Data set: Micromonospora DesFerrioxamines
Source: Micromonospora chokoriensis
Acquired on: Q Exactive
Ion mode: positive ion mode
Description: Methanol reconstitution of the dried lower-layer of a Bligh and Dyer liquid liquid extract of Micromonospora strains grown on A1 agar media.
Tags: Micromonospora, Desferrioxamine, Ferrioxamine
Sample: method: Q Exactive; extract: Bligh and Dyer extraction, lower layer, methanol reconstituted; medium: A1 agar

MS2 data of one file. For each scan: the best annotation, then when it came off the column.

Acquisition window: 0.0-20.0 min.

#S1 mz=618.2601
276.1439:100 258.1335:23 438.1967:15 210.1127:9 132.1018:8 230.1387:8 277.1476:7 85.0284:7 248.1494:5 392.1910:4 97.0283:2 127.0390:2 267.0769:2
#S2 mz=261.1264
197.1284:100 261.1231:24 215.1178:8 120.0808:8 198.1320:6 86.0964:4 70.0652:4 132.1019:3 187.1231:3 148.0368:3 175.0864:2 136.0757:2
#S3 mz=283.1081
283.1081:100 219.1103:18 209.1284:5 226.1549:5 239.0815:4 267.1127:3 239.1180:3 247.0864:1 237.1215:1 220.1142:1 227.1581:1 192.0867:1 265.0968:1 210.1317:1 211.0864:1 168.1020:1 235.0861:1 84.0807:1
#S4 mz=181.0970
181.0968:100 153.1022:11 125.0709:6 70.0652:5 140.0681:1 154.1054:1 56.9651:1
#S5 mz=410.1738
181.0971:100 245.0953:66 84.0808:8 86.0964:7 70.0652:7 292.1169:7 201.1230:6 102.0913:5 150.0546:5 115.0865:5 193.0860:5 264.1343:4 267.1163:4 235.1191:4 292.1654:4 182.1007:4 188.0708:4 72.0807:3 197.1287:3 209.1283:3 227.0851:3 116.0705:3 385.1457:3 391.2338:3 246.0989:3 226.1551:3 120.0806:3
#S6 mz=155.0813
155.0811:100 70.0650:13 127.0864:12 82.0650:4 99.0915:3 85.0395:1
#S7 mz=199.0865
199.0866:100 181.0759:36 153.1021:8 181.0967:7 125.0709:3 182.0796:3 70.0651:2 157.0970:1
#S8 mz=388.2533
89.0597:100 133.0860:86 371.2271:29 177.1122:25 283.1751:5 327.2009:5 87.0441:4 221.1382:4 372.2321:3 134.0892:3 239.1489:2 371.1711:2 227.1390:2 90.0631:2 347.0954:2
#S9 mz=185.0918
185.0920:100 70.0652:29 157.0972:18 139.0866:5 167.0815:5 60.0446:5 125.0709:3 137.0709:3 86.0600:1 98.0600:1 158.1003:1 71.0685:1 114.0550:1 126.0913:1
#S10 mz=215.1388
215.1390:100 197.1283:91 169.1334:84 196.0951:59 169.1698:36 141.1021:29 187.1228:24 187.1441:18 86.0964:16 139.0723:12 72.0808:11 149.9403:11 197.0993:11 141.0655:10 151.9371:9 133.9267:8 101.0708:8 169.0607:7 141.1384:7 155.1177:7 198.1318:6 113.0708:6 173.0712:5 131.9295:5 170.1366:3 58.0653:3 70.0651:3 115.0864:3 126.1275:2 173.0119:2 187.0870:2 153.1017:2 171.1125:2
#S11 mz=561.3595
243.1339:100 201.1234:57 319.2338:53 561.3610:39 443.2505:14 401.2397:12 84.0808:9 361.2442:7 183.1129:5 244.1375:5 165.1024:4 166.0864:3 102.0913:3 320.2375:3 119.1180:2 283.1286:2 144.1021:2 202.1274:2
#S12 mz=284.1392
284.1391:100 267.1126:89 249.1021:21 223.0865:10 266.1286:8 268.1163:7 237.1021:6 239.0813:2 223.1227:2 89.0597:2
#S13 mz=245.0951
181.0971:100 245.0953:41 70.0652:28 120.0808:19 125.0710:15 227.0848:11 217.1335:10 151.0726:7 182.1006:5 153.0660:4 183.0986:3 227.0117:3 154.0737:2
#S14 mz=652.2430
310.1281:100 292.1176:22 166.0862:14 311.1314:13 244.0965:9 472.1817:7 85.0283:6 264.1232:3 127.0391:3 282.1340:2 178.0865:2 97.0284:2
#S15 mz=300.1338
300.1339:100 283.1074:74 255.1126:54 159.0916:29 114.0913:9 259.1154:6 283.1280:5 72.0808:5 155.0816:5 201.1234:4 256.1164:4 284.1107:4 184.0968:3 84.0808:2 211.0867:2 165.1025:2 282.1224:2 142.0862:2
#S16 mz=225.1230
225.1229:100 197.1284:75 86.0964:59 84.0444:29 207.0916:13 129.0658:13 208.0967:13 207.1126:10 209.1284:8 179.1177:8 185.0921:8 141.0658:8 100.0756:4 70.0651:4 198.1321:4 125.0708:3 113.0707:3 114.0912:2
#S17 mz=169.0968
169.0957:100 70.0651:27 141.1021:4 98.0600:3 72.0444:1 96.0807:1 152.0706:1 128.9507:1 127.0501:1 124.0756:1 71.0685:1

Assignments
S1 (618.2601): Ion C24H44NO17+, likely [M+H]+ of C24H43NO17; structure open. It comes off at 2.4 min.
Assigned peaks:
85.0284 = C4H5O2+
132.1018 = C6H14NO2+
210.1127 = C11H16NO3+
230.1387 = C11H20NO4+
248.1494 = C11H22NO5+
258.1335 = C12H20NO5+
276.1439 = C12H22NO6+
392.1910 = C17H30NO9+
438.1967 = C18H32NO11+ loss of C6H12O6
S2 (261.1264): Ion C11H21N2O3S+, likely [M+H]+ of C11H20N2O3S; structure open. Class: Carboxylic acids and derivatives. It comes off at 3.3 min.
Assigned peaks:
86.0964 = C5H12N+ loss of C6H9NO3S
120.0808 = C8H10N+ loss of C3H11NO3S
197.1284 = C10H17N2O2+ loss of CH4OS
S3 (283.1081): Ion C11H20N2NaO3S+, likely [M+Na]+ of C11H20N2O3S; structure open. Class: Carboxylic acids and derivatives. This ion alone may not settle the call. It comes off at 3.3 min.
Assigned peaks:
209.1284 = C11H17N2O2+ loss of H3NaOS
219.1103 = C10H16N2NaO2+ loss of CH4OS
237.1215 = C10H18N2NaO3+ loss of CH2S
239.0815 = C9H16N2NaO2S+ loss of C2H4O
239.1180 = C10H20N2NaOS+ loss of CO2
283.1081 = C11H20N2NaO3S+ (precursor)
S4 (181.0970): Composition C9H13N2O2+; not identified further. It comes off at 2.5 min.
Assigned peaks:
70.0652 = C4H8N+ loss of C5H5NO2
125.0709 = C6H9N2O+ loss of C3H4O
153.1022 = C8H13N2O+ loss of CO
181.0968 = C9H13N2O2+ (precursor)
S5 (410.1738): Ion C19H28N3O5S+, likely [M+H]+ of C19H27N3O5S; structure open. It comes off at 3.2 min.
Structure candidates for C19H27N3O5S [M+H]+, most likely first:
CS(=O)CCC(NC(=O)C1CCCN1)C(=O)NC(Cc1ccccc1)C(=O)O (in silico), p=16%
CS(=O)CCC(N)C(=O)N1CCCC1C(=O)NC(Cc1ccccc1)C(=O)O (in silico), p=5%
none of these, p=79%
Assigned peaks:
70.0652 = C4H8N+
84.0808 = C5H10N+
86.0964 = C5H12N+
102.0913 = C5H12NO+
115.0865 = C5H11N2O+
150.0546 = C8H8NO2+
181.0971 = C9H13N2O2+
193.0860 = C11H13O3+
201.1230 = C9H17N2O3+
264.1343 = C13H18N3O3+ loss of C6H10O2S
267.1163 = C13H19N2O2S+ loss of C6H9NO3
292.1169 = C15H18NO5+ loss of C4H10N2S
292.1654 = C15H22N3O3+ loss of C4H6O2S
S6 (155.0813): [M+H]+ of C7H10N2O2: Cyclo-prolylglycine, O=C1NCC(=O)N2CCCC12, or an isomer much like it. Class: Carboxylic acids and derivatives. It comes off at 3.1 min.
Structure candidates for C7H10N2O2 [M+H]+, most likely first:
Cyclo-prolylglycine, O=C1NCC(=O)N2CCCC12, p=92%
none of these, p=8%
Assigned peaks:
70.0650 = C4H8N+ loss of C3H3NO2
82.0650 = C5H8N+ loss of C2H3NO2
85.0395 = C3H5N2O+ loss of C4H6O
99.0915 = C5H11N2+ loss of C2O2
127.0864 = C6H11N2O+ loss of CO
155.0811 = C7H11N2O2+ (precursor)
S7 (199.0865): Ion C12H11N2O+, likely [M+H]+ of C12H10N2O; structure open. It comes off at 3.2 min.
Structure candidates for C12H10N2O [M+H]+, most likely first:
4-Nitrosodiphenylamine, O=Nc1ccc(Nc2ccccc2)cc1, p=15%
OCc1nccc2c1[nH]c1ccccc12, p=10%
1-methyl-9H-pyrido[3,4-b]indol-3-ol, Cc1nc(O)cc2c1[nH]c1ccccc12, p=8%
3-methyl-2,5-dihydropyrrolo[3,4-c]quinolin-4-one, Cc1[nH]cc2c1c(=O)[nH]c1ccccc12, p=5%
9H-pyrido[3,4-b]indol-3-ylmethanol, OCc1cc2c(cn1)[nH]c1ccccc12, p=4%
none of these, p=58%
Assigned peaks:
181.0759 = C12H9N2+ loss of H2O
199.0866 = C12H11N2O+ (precursor)
S8 (388.2533): Best structure, with high confidence: Octaethylene glycol, OCCOCCOCCOCCOCCOCCOCCOCCO (C16H34O9, [M+NH4]+). Class: Organooxygen compounds. It comes off at 3.2 min.
Structure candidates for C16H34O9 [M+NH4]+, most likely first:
Octaethylene glycol, OCCOCCOCCOCCOCCOCCOCCOCCO, p=90%
none of these, p=10%
Assigned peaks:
87.0441 = C4H7O2+
89.0597 = C4H9O2+ (*CCOCCO)
133.0860 = C6H13O3+ (*CCOCCOCCO)
177.1122 = C8H17O4+ (*CCOCCOCCOCCO)
283.1751 = C12H27O7+ (*OCCOCCOCCOCCOCCOCCO)
327.2009 = C14H31O8+ (*OCCOCCOCCOCCOCCOCCOCCO)
371.2271 = C16H35O9+ loss of NH3
S9 (185.0918): Ion C8H13N2O3+, likely [M+H]+ of C8H12N2O3; structure open. It comes off at 2.7 min.
Structure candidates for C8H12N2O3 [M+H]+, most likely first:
O=C1NC(CO)C(=O)N2CCCC12, p=17%
none of these, p=83%
Assigned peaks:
60.0446 = C2H6NO+ loss of C6H7NO2
70.0652 = C4H8N+ loss of C4H5NO3
86.0600 = C4H8NO+ loss of C4H5NO2
98.0600 = C5H8NO+ loss of C3H5NO2
125.0709 = C6H9N2O+ loss of C2H4O2
137.0709 = C7H9N2O+ loss of CH4O2
139.0866 = C7H11N2O+ loss of CH2O2
157.0972 = C7H13N2O2+ loss of CO
167.0815 = C8H11N2O2+ loss of H2O
185.0920 = C8H13N2O3+ (precursor)
S10 (215.1388): Composition C10H19N2O3+; not identified further. It comes off at 3.3 min.
Structure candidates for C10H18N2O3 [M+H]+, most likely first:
CC(C)CC1NC(=O)C(C(C)O)NC1=O, p=14%
none of these, p=86%
Assigned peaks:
72.0808 = C4H10N+ loss of C6H9NO3
86.0964 = C5H12N+ loss of C5H7NO3
101.0708 = C4H9N2O+ loss of C6H10O2
113.0708 = C5H9N2O+ loss of C5H10O2
141.0655 = C6H9N2O2+ loss of C4H10O
141.1021 = C7H13N2O+ loss of C3H6O2
141.1384 = C8H17N2+ loss of C2H2O3
155.1177 = C8H15N2O+ loss of C2H4O2
169.1334 = C9H17N2O+ loss of CH2O2
187.1441 = C9H19N2O2+ loss of CO
197.1283 = C10H17N2O2+ loss of H2O
215.1390 = C10H19N2O3+ (precursor)
S11 (561.3595): Putatively deferoxamine (C25H48N6O8, [M+H]+): CC(=O)N(O)CCCCCNC(=O)CCC(=O)N(O)CCCCCNC(=O)CCC(=O)N(O)CCCCCN. Compound class: Organic acids and derivatives > Carboxylic acids and derivatives. It comes off at 3.2 min.
Assigned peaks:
84.0808 = C5H10N+
102.0913 = C5H12NO+
119.1180 = C5H15N2O+ (*N(O)CCCCCN)
144.1021 = C7H14NO2+ (*CCCCCN(O)C(C)=O)
165.1024 = C9H13N2O+
166.0864 = C9H12NO2+
183.1129 = C9H15N2O2+
201.1234 = C9H17N2O3+
243.1339 = C11H19N2O4+ (*C(=O)CCC(=O)NCCCCCN(O)C(C)=O)
283.1286 = C13H19N2O5+
319.2338 = C14H31N4O4+ (*N(O)CCCCCNC(=O)CCC(=O)N(O)CCCCCN)
361.2442 = C16H33N4O5+
401.2397 = C18H33N4O6+ loss of C7H16N2O2
443.2505 = C20H35N4O7+ loss of C5H14N2O
561.3610 = C25H49N6O8+ (precursor)
S12 (284.1392): Ion C16H18N3O2+, likely [M+H]+ of C16H17N3O2; structure open. It comes off at 3.2 min.
Assigned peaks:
223.0865 = C14H11N2O+ loss of C2H7NO
237.1021 = C15H13N2O+ loss of CH5NO
249.1021 = C16H13N2O+ loss of H2O + NH3
266.1286 = C16H16N3O+ loss of H2O
267.1126 = C16H15N2O2+ loss of NH3
284.1391 = C16H18N3O2+ (precursor)
S13 (245.0951): Ion C10H17N2O3S+, likely [M+H]+ of C10H16N2O3S; structure open. Class: Carboxylic acids and derivatives. It comes off at 3.0 min.
Structure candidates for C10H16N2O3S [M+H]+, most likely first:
Cyclo(L-Pro-OMet), C[S+]([O-])CCC1NC(=O)C2CCCN2C1=O, p=33%
none of these, p=67%
Assigned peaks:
70.0652 = C4H8N+ loss of C6H9NO3S
120.0808 = C8H10N+ loss of C2H7NO3S
125.0710 = C6H9N2O+ loss of C4H8O2S
181.0971 = C9H13N2O2+ loss of CH4OS
227.0848 = C10H15N2O2S+ loss of H2O
245.0953 = C10H17N2O3S+ (precursor)
S14 (652.2430): Ion C27H42NO17+, likely [M+H]+ of C27H41NO17; structure open. It comes off at 2.5 min.
Assigned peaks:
85.0283 = C4H5O2+
166.0862 = C9H12NO2+
244.0965 = C14H14NO3+
292.1176 = C15H18NO5+
310.1281 = C15H20NO6+
472.1817 = C21H30NO11+ loss of C6H12O6
S15 (300.1338): Ion C16H18N3O3+, likely [M+H]+ of C16H17N3O3; structure open. It comes off at 3.2 min.
Assigned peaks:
72.0808 = C4H10N+
114.0913 = C6H12NO+ loss of C10H6N2O2
155.0816 = C7H11N2O2+ loss of C9H7NO
159.0916 = C10H11N2+ loss of C6H7NO3
255.1126 = C15H15N2O2+ loss of CH3NO
283.1074 = C16H15N2O3+ loss of NH3
300.1339 = C16H18N3O3+ (precursor)
S16 (225.1230): Composition C11H17N2O3+; not identified further. It comes off at 3.3 min.
Structure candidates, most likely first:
Pyroglutamylleucine, CC(C)CC(NC(=O)C1CCC(=O)N1)C(=O)O as [M+H-H2O]+, p=14%
CC(C)CC1NC(=O)C(CCC(=O)O)NC1=O as [M+H-H2O]+, p=13%
CC(C)CC1NC(=O)C2CC(=O)CN2C1=O as [M+H]+ (in silico), p=3%
none of these, p=70%
Assigned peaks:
70.0651 = C4H8N+ loss of C7H9NO3
84.0444 = C4H6NO+ loss of C7H11NO2
86.0964 = C5H12N+ loss of C6H5NO3
100.0756 = C5H10NO+ loss of C6H7NO2
113.0707 = C5H9N2O+ loss of C6H8O2
125.0708 = C6H9N2O+ loss of C5H8O2
129.0658 = C5H9N2O2+ loss of C6H8O
141.0658 = C6H9N2O2+ loss of C5H8O
179.1177 = C10H15N2O+ loss of CH2O2
185.0921 = C8H13N2O3+ loss of C3H4
197.1284 = C10H17N2O2+ loss of CO
207.1126 = C11H15N2O2+ loss of H2O
208.0967 = C11H14NO3+ loss of NH3
225.1229 = C11H17N2O3+ (precursor)
S17 (169.0968): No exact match. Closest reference: Cyclo(proline-leucine), CC(C)CC1NC(=O)C2CCCN2C1=O ([M+H]+ 211.1441), shifted by -42.0470 (-C3H6). 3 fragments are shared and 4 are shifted. Likely C8H12N2O2, observed as [M+H]+. The scaffold is a hypothesis. It comes off at 3.2 min.
Assigned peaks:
70.0651 = C4H8N+ loss of C4H5NO2
72.0444 = C3H6NO+ loss of C5H7NO
96.0807 = C6H10N+ loss of C2H3NO2
98.0600 = C5H8NO+ loss of C3H5NO
141.1021 = C7H13N2O+ loss of CO
152.0706 = C8H10NO2+ loss of NH3
169.0957 = C8H13N2O2+ (precursor)
